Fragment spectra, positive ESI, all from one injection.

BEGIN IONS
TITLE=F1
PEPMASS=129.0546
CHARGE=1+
83.0492 100 C5H7O+ (loss of CH2O2)
111.0442 63 C6H7O2+ (loss of H2O)
129.0546 26 C6H9O3+ precursor
55.0545 6 C4H7+ (loss of C2H2O3)
END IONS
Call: Ion formula C6H9O3+; adduct and structure open. Eluted at 7.7 min.

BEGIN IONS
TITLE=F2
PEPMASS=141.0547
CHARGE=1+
141.0548 100 C7H9O3+ precursor
126.0313 18 C6H6O3+•
95.0857 7
95.0493 6 C6H7O+ (loss of CH2O2)
97.0650 4 C6H9O+ (loss of CO2)
123.0805 3
71.0492 3 C4H7O+ (loss of C3H2O2)
123.0439 3 C7H7O2+ (loss of H2O)
81.0699 3
67.0543 2 C5H7+ (loss of C2H2O3)
71.0856 2
99.0805 2
85.0648 2 C5H9O+ (loss of C2O2)
113.0598 1 C6H9O2+ (loss of CO)
79.0544 1 C6H7+ (loss of CH2O3)
99.0442 1 C5H7O2+ (loss of C2H2O)
85.0285 1 C4H5O2+ (loss of C3H4O)
116.9661 1
END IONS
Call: C7H9O3+; most likely C7H8O3 as [M+H]+. No structure assigned. Eluted at 9.8 min.
Chance of each structure for C7H8O3 [M+H]+: Ethyl maltol, CCc1occc(=O)c1O: 0.07; 2-Methoxyhydroquinone, COc1cc(O)ccc1O: 0.04; 2-methoxyresorcinol, COc1c(O)cccc1O: 0.04; 4-methoxybenzene-1,3-diol, COc1ccc(O)cc1O: 0.03; none of these: 0.82

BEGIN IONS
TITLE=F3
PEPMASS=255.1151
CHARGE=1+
192.0833 100 C8H12F2NO2+ (loss of CH5NO2)
209.1098 12 C8H15F2N2O2+ (loss of CH2O2)
255.1151 12 C9H17F2N2O4+ precursor
END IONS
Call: C9H17F2N2O4+; most likely C9H16F2N2O4 as [M+H]+. No structure assigned. Class: Carboxylic acids and derivatives. Eluted at 4.1 min.
Chance of each structure for C9H16F2N2O4 [M+H]+: NC(CCCCNCC(F)(F)C(=O)O)C(=O)O (in silico): 0.12; NC(CCCCC(N)(C(=O)O)C(F)F)C(=O)O (in silico): 0.04; none of these: 0.84

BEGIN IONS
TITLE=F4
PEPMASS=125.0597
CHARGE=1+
125.0599 100 C7H9O2+ precursor
97.0650 25 C6H9O+ (loss of CO)
79.0543 19 C6H7+ (loss of CH2O2)
111.0235 15
81.0700 9 C6H9+ (loss of CO2)
83.0492 8 C5H7O+ (loss of C2H2O)
97.0286 7 C5H5O2+ (loss of C2H4)
69.0336 7 C4H5O+ (loss of C3H4O)
107.0857 7
107.0492 6 C7H7O+ (loss of H2O)
69.0700 5 C5H9+ (loss of C2O2)
83.0605 5
55.0545 4 C4H7+ (loss of C3H2O2)
79.0179 3 C5H3O+ (loss of C2H6O)
55.0182 3 C3H3O+ (loss of C4H6O)
67.0544 2 C5H7+ (loss of C2H2O2)
97.0077 2
95.0492 2 C6H7O+ (loss of CH2O)
END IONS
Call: Ion formula C7H9O2+; adduct and structure open. Eluted at 10.2 min.

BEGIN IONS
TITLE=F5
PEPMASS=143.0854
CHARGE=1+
143.0858 100 C11H11+ precursor
128.0622 53 C10H8+•
115.0543 3 C9H7+ (loss of C2H4)
99.0920 3
141.0702 2
END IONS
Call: Ion formula C11H11+; adduct and structure open. Eluted at 2.1 min.

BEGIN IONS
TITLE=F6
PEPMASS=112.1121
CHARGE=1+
58.0654 100 C3H8N+ (loss of C4H6)
112.1122 42 C7H14N+ precursor
71.0605 24
68.0496 11 C4H6N+ (loss of C3H8)
95.0605 7
69.0337 6
84.0809 5 C5H10N+ (loss of C2H4)
69.0448 5
54.0341 4 C3H4N+ (loss of C4H10)
END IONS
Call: Ion formula C7H14N+; adduct and structure open. Eluted at 2.2 min.
Chance of each structure for C7H14N [M]+: 1,1-dimethyl-3,6-dihydro-2H-pyridin-1-ium, C[N+]1(C)CC=CCC1: 0.41; C=CC1CC[N+]1(C)C (in silico): 0.03; none of these: 0.56

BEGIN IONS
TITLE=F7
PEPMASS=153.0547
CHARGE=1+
153.0548 100 C8H9O3+ precursor
135.0442 13 C8H7O2+ (loss of H2O)
107.0857 7
125.0599 6 C7H9O2+ (loss of CO)
135.0806 5
93.0700 5
106.9640 5
111.0806 5
109.0650 4 C7H9O+ (loss of CO2)
111.0441 4 C6H7O2+ (loss of C2H2O)
79.0543 4 C6H7+ (loss of C2H2O3)
104.9483 4
84.9598 3
107.0493 3 C7H7O+ (loss of CH2O2)
125.0962 2
97.0650 2 C6H9O+ (loss of C2O2)
95.0493 2 C6H7O+ (loss of C2H2O2)
111.0233 2
END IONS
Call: Ion formula C8H9O3+; adduct and structure open. Eluted at 10.4 min.

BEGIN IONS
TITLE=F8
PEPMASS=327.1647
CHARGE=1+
101.0599 100 C5H9O2+
103.0391 93 C4H7O3+
89.0598 89 C4H9O2+
57.0338 47 C3H5O+
99.0442 38 C5H7O2+
145.0861 24 C7H13O3+ (loss of C6H14O6)
87.0442 13 C4H7O2+
131.0705 9 C6H11O3+ (loss of C7H16O6)
133.0860 9 C6H13O3+ (loss of C7H14O6)
59.0494 8 C3H7O+
119.0704 8 C5H11O3+
107.0705 7 C4H11O3+
163.0966 6 C7H15O4+ (loss of C6H12O5)
147.0653 5 C6H11O4+ (loss of C7H16O5)
END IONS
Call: C13H27O9+; most likely C13H26O9 as [M+H]+. No structure assigned. Eluted at 10.2 min.

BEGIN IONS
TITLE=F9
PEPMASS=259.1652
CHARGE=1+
187.1331 100 C10H19O3+ (loss of C2H4N2O)
196.1335 85 C11H18NO2+ (loss of CH5NO2)
213.1599 66 C11H21N2O2+ (loss of CH2O2)
170.1177 49 C9H16NO2+ (loss of C3H7NO2)
186.1491 34 C10H20NO2+ (loss of C2H3NO2)
214.1439 33 C11H20NO3+ (loss of CH3NO)
225.1123 29
123.1169 28 C9H15+ (loss of C3H8N2O4)
259.1655 17 C12H23N2O4+ precursor
224.1282 15 C12H18NO3+ (loss of H2O + NH3)
242.1390 13 C12H20NO4+ (loss of NH3)
133.1013 13 C10H13+ (loss of C2H10N2O4)
189.0912 12
199.1121 11
161.0963 10 C11H13O+ (loss of CH10N2O3)
189.1122 9 C9H17O4+ (loss of C3H6N2)
74.0237 9 C2H4NO2+ (loss of C10H19NO2)
227.1068 8
END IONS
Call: C12H23N2O4+; most likely C12H22N2O4 as [M+H]+. No structure assigned. Eluted at 9.4 min.

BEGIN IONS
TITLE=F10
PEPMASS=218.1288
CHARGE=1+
122.0965 100 C8H12N+ (loss of C4H4N2O)
218.1289 55 C12H16N3O+ precursor
97.0398 40 C4H5N2O+ (loss of C8H11N)
69.0449 10 C3H5N2+ (loss of C9H11NO)
156.0738 6
END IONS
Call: Ion formula probably C12H16N3O+. Eluted at 2.7 min.

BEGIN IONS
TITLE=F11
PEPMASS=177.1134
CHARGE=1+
160.0871 100 C9H10N3+ (loss of NH3)
177.1136 100 C9H13N4+ precursor
123.0792 7
121.1013 5
END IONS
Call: Ion formula C9H13N4+; adduct and structure open. Eluted at 7.2 min.

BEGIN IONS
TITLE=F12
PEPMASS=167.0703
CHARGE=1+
167.0705 100 C9H11O3+ precursor
121.0650 23 C8H9O+ (loss of CH2O2)
107.0857 17
84.9598 14
149.0598 13 C9H9O2+ (loss of H2O)
125.0599 12 C7H9O2+ (loss of C2H2O)
93.0700 11 C7H9+ (loss of C2H2O3)
149.0963 10
121.1014 9
139.0756 9 C8H11O2+ (loss of CO)
149.0236 9
85.0286 7 C4H5O2+ (loss of C5H6O)
79.0544 6 C6H7+ (loss of C3H4O3)
109.0649 6 C7H9O+ (loss of C2H2O2)
97.0650 5 C6H9O+ (loss of C3H2O2)
107.0493 5 C7H7O+ (loss of C2H4O2)
140.0708 4
125.0962 4
END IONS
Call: Ion formula C9H11O3+; adduct and structure open. Eluted at 9.4 min.
Chance of each structure: methyltetrahydrophthalic anhydride, CC12CC=CCC1C(=O)OC2=O as [M+H]+: 0.14; 6-methyl-3a,4,5,7a-tetrahydro-2-benzofuran-1,3-dione, CC1=CC2C(=O)OC(=O)C2CC1 as [M+H]+: 0.04; Vanylglycol, COc1cc(C(O)CO)ccc1O as [M+H-H2O]+: 0.04; none of these: 0.78

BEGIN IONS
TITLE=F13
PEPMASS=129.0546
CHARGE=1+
83.0493 100 C5H7O+ (loss of CH2O2)
111.0443 63 C6H7O2+ (loss of H2O)
129.0548 24 C6H9O3+ precursor
55.0546 6 C4H7+ (loss of C2H2O3)
END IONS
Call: Ion formula C6H9O3+; adduct and structure open. Eluted at 8.6 min.

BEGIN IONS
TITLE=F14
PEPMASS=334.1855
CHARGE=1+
230.1388 100 C11H20NO4+ (loss of C4H8O3)
334.1857 20 C15H28NO7+ precursor
143.0704 20 C7H11O3+ (loss of C8H17NO4)
212.1282 11 C11H18NO3+ (loss of C4H10O4)
204.1232 7 C9H18NO4+ (loss of C6H10O3)
316.1752 5 C15H26NO6+ (loss of H2O)
290.2115 5
248.1493 5 C11H22NO5+ (loss of C4H6O2)
END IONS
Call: Ion formula probably C15H28NO7+. Eluted at 8.6 min.

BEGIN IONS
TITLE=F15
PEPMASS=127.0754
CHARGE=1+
81.0700 100 C6H9+ (loss of CH2O2)
109.0650 89 C7H9O+ (loss of H2O)
127.0756 70 C7H11O2+ precursor
79.0543 12 C6H7+ (loss of CH4O2)
71.0493 11 C4H7O+ (loss of C3H4O)
85.0649 9 C5H9O+ (loss of C2H2O)
57.0702 7 C4H9+ (loss of C3H2O2)
109.0287 4
END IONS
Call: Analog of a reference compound (Cc1cc(O)c(C)o1); mass difference +14.0157, +CH2. So [M+H]+ of C7H10O2. Likely change: one more CH2 (methylated form or homolog). The scaffold is a hypothesis. Eluted at 9.2 min.

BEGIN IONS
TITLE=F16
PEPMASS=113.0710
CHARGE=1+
69.0336 100 C4H5O+ (loss of CH4N2)
113.0711 90 C5H9N2O+ precursor
67.0544 90
71.0493 87 C4H7O+ (loss of CH2N2)
95.0493 63
57.0338 34 C3H5O+ (loss of C2H4N2)
70.0289 34 C3H4NO+ (loss of C2H5N)
86.0603 27 C4H8NO+ (loss of HCN)
96.0809 24
85.0650 24
96.0082 22
95.0858 19
68.0497 16 C4H6N+ (loss of CH3NO)
85.0764 12 C4H9N2+ (loss of CO)
95.0129 12
85.0285 11
69.0701 10
53.9018 9
END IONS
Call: Ion formula C5H9N2O+; adduct and structure open. Eluted at 3.5 min.

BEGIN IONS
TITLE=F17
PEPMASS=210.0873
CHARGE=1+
210.0874 100 C9H12N3O3+ precursor
192.0769 40 C9H10N3O2+ (loss of H2O)
128.1071 2
END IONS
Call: C9H12N3O3+; most likely C9H11N3O3 as [M+H]+. No structure assigned. Eluted at 8.7 min.

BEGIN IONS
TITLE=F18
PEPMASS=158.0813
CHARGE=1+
158.0814 100 C7H12NO3+ precursor
70.0652 67 C4H8N+ (loss of C3H4O3)
112.0758 53 C6H10NO+ (loss of CH2O2)
88.0758 30 C4H10NO+ (loss of C3H2O2)
130.0864 28 C6H12NO2+ (loss of CO)
72.0809 20 C4H10N+ (loss of C3H2O3)
113.0598 20 C6H9O2+ (loss of CH3NO)
140.0708 17 C7H10NO2+ (loss of H2O)
144.0014 17
98.0602 16 C5H8NO+ (loss of C2H4O2)
129.9858 14
115.9701 7
156.0013 4
102.0915 3 C5H12NO+ (loss of C2O2)
58.0654 3 C3H8N+ (loss of C4H4O3)
END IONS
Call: C7H12NO3+; most likely C7H11NO3 as [M+H]+. No structure assigned. Eluted at 4.0 min.

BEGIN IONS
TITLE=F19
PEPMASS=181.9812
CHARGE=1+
135.9758 100 C3H7BrN+ (loss of CH2O2)
181.9811 14 C4H9BrNO2+ precursor
170.0292 6
150.0268 5
149.9613 4
END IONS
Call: C4H9BrNO2+; most likely C4H8BrNO2 as [M+H]+. No structure assigned. Eluted at 2.3 min.

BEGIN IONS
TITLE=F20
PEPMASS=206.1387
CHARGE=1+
88.0758 100 C4H10NO+ (loss of C5H10O3)
206.1389 44 C9H20NO4+ precursor
70.0652 11 C4H8N+ (loss of C5H12O4)
101.0599 8 C5H9O2+ (loss of C4H11NO2)
126.0914 7 C7H12NO+ (loss of C2H8O3)
118.0864 4 C5H12NO2+ (loss of C4H8O2)
END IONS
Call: Ion formula C9H20NO4+; adduct and structure open. Eluted at 2.5 min.

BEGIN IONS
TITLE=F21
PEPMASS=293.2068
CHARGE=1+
188.1283 100 C9H18NO3+ (loss of C4H11NO2)
132.1020 36 C6H14NO2+ (loss of C7H15NO3)
88.0758 24 C4H10NO+
162.1125 17 C7H16NO3+ (loss of C6H13NO2)
150.1126 15 C6H16NO3+ (loss of C7H13NO2)
END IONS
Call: Formula only (level 4): C13H28N2O5, [M+H]+. Eluted at 2.5 min.

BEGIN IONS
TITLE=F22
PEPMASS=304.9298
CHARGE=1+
290.9146 100 C7H7Cl3O4P+ (loss of CH2)
272.9039 89 C7H5Cl3O3P+ (loss of CH4O)
258.8883 12 C6H3Cl3O3P+ (loss of C2H6O)
276.8988 10 C6H5Cl3O4P+ (loss of C2H4)
213.1276 10
241.1226 9
157.1013 9
286.9193 6 C8H7Cl3O3P+ (loss of H2O)
69.0335 5 C4H5O+
185.1328 5
224.9645 5 C8H8Cl3O+ (loss of HPO3)
210.9485 5
END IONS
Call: C8H9Cl3O4P+; most likely C8H8Cl3O4P as [M+H]+. No structure assigned. Eluted at 2.1 min.
Chance of each structure for C8H8Cl3O4P [M+H]+: dimethyl (2,4,5-trichlorophenyl) phosphate, COP(=O)(OC)Oc1cc(Cl)c(Cl)cc1Cl: 0.12; none of these: 0.88

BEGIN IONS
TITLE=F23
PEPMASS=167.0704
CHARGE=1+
167.0705 100 C9H11O3+ precursor
125.0599 95 C7H9O2+ (loss of C2H2O)
121.0650 92 C8H9O+ (loss of CH2O2)
107.0857 57
84.9598 52
149.0236 48
149.0963 30
93.0701 28 C7H9+ (loss of C2H2O3)
149.0598 24 C9H9O2+ (loss of H2O)
121.1013 23
79.0544 21 C6H7+ (loss of C3H4O3)
97.0648 19 C6H9O+ (loss of C3H2O2)
107.0493 17 C7H7O+ (loss of C2H4O2)
139.0753 15 C8H11O2+ (loss of CO)
95.0857 14 C7H11+ (loss of C2O3)
111.0807 13 C7H11O+ (loss of C2O2)
109.0648 13 C7H9O+ (loss of C2H2O2)
81.0700 13 C6H9+ (loss of C3H2O3)
END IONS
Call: Ion formula C9H11O3+; adduct and structure open. Eluted at 8.3 min.

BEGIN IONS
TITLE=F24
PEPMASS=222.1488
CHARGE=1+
222.1490 100 C13H20NO2+ precursor
105.0701 37 C8H9+ (loss of C5H11NO2)
87.0442 14 C4H7O2+ (loss of C9H13N)
136.1123 12 C9H14N+ (loss of C4H6O2)
137.0962 4
130.0864 2 C6H12NO2+ (loss of C7H8)
119.0857 2 C9H11+ (loss of C4H9NO2)
END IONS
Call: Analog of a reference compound (O=C(O)CCCNCCc1ccccc1); mass difference +14.0157, +CH2. Ion C13H20NO2+, neutral C13H19NO2. Reads as one more CH2 (methylated form or homolog). The link is tentative. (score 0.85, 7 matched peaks). Eluted at 10.2 min.

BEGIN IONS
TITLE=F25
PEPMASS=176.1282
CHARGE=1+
88.0759 100 C4H10NO+ (loss of C4H8O2)
176.1283 69 C8H18NO3+ precursor
70.0653 19 C4H8N+ (loss of C4H10O3)
126.0915 16 C7H12NO+ (loss of CH6O2)
158.1178 7 C8H16NO2+ (loss of H2O)
END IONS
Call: C8H18NO3+; most likely C8H17NO3 as [M+H]+. No structure assigned. Class: Carboxylic acids and derivatives. Eluted at 2.9 min.
Chance of each structure for C8H17NO3 [M+H]+: methyl 3-(2-hydroxypropylamino)-2-methylpropanoate, COC(=O)C(C)CNCC(C)O: 0.11; none of these: 0.89

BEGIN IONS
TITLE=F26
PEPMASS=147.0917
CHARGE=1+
147.0918 100 C9H11N2+ precursor
120.0809 49 C8H10N+ (loss of HCN)
138.0916 8
94.0653 7 C6H8N+ (loss of C3H3N)
119.0857 7
91.0544 4 C7H7+ (loss of C2H4N2)
105.0701 2 C8H9+ (loss of CH2N2)
END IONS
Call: Ion formula C9H11N2+; adduct and structure open. Eluted at 8.5 min.
Chance of each structure for C9H12N2O [M+H-H2O]+: NC(=O)C(N)Cc1ccccc1: 0.10; none of these: 0.90

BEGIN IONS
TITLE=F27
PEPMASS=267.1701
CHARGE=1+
182.1178 100 C10H16NO2+ (loss of C4H7NO)
86.0602 75 C4H8NO+ (loss of C10H15NO2)
124.0759 62 C7H10NO+ (loss of C7H13NO2)
98.0602 28 C5H8NO+ (loss of C9H15NO2)
267.1705 22 C14H23N2O3+ precursor
97.0650 18 C6H9O+ (loss of C8H14N2O2)
209.1286 18 C11H17N2O2+ (loss of C3H6O)
END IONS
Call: C14H23N2O3+; most likely C14H22N2O3 as [M+H]+. No structure assigned. Eluted at 10.5 min.

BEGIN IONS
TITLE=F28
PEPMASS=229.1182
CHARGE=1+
183.1130 100 C9H15N2O2+ (loss of CH2O2)
118.0864 71 C5H12NO2+ (loss of C5H5NO2)
72.0809 71 C4H10N+ (loss of C6H7NO4)
84.0445 61 C4H6NO+ (loss of C6H11NO3)
229.1201 12 C10H17N2O4+ precursor
155.1181 8 C8H15N2O+ (loss of C2H2O3)
138.0917 7 C8H12NO+ (loss of C2H5NO3)
60.0447 5 C2H6NO+ (loss of C8H11NO3)
201.1279 4
END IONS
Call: Ion formula C10H17N2O4+; adduct and structure open. Class: Carboxylic acids and derivatives. Eluted at 9.6 min.
Chance of each structure for C10H16N2O4 [M+H]+: Pyroglutamylvaline, CC(C)C(NC(=O)C1CCC(=O)N1)C(=O)O: 0.29; 3-(3,6-dioxo-5-propan-2-ylpiperazin-2-yl)propanoic acid, CC(C)C1NC(=O)C(CCC(=O)O)NC1=O: 0.07; none of these: 0.64

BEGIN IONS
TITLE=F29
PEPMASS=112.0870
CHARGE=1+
112.0871 100 C5H10N3+ precursor
71.0605 22 C3H7N2+ (loss of C2H3N)
95.0605 13 C5H7N2+ (loss of NH3)
54.0341 10 C3H4N+ (loss of C2H6N2)
85.0762 8 C4H9N2+ (loss of HCN)
59.0606 3 C2H7N2+ (loss of C3H3N)
94.0653 1
END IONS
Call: Ion formula C5H10N3+; adduct and structure open. Eluted at 2.0 min.

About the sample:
MS platform: Q Exactive HF
This injection: extract: solid-phase extraction (HLB disk), acetonitrile/water 10:90; method: LC-HRMS Q Exactive HF, positive mode; material: river surface water; setting: river, Luxembourg monitoring
Dataset: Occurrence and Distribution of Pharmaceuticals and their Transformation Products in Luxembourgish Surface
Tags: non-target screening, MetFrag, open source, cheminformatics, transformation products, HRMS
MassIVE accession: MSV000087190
